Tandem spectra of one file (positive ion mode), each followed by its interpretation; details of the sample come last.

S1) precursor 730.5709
pic 86.0950 / 8
pic 146.9818 / 7
pic 184.0732 / 100
pic 307.3028 / 10
pic 337.2724 / 31 C21H37O3+
pic 338.2779 / 8
pic 339.2910 / 33
pic 340.2967 / 9
pic 392.2929 / 9
pic 407.2723 / 8
pic 587.5338 / 8
pic 589.5554 / 14 C39H73O3+
pic 591.5411 / 8
pic 667.4932 / 6
What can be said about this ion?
The ion is C41H81NO7P+. Likely class: Glycerophospholipids. (p = 1.00). RT 8.9 min.

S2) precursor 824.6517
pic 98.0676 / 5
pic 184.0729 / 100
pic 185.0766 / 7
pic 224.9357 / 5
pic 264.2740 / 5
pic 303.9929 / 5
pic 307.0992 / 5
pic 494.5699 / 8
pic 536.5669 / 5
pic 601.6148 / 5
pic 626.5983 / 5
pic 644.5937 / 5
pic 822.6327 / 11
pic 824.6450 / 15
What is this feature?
[M+H]+ of PC O-40:4, C48H90NO7P (rule-based lipid annotation). RT 10.1 min.

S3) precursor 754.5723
pic 131.0941 / 17
pic 135.1189 / 19
pic 138.0600 / 27
pic 155.0149 / 19
pic 184.0737 / 100
pic 204.0845 / 41
pic 307.2967 / 18
pic 332.2867 / 17
pic 339.2861 / 27
pic 361.2754 / 18
pic 362.2837 / 18
pic 391.3373 / 17 C29H43+
pic 392.2928 / 25
pic 468.3621 / 18 C27H51NO3P+
What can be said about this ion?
Formula only (level 4): ion C43H81NO7P+; adduct uncertain. RT 8.0 min.

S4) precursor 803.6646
pic 86.0967 / 5 C5H12N+
pic 184.0735 / 100
pic 185.0772 / 7
pic 186.0781 / 4
pic 195.0073 / 4
pic 286.3086 / 4 C18H40NO+
pic 321.1342 / 4
pic 361.2375 / 5
pic 445.2390 / 5
pic 482.5346 / 4
pic 507.4043 / 5
pic 659.5907 / 5
pic 661.5995 / 14
pic 801.3611 / 4
Identity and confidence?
The ion is C45H92N2O7P+. Likely class: Glycerophospholipids. (p = 0.97). RT 7.7 min.

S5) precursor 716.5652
pic 184.0740 / 76
pic 252.2665 / 35
pic 264.2682 / 100 C18H34N+
pic 265.2721 / 24
pic 282.2823 / 19
pic 506.4934 / 25 C33H64NO2+
pic 507.4901 / 12
pic 518.4910 / 59 C34H64NO2+
pic 519.4996 / 22
pic 520.4991 / 13 C38H64+•
pic 536.5023 / 36 C34H66NO3+
pic 537.5056 / 16
pic 576.5020 / 12
pic 698.5580 / 23 C40H76NO8+
Annotation?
Level 3: C40H77NO9 | [M+H]+ | HexCer 34:1;O3 or isomer. Belongs to hexosylceramide. RT 10.8 min.

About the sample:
Organism listed for the study: Pseudomonas aeruginosa group
Mass spectrometer: maXis
Setting: pH 5.5
Material: sputum culture in artificial CF medium
Health: cystic fibrosis
Title: WinCF pH Experiments
Tags: cystic fibrosis
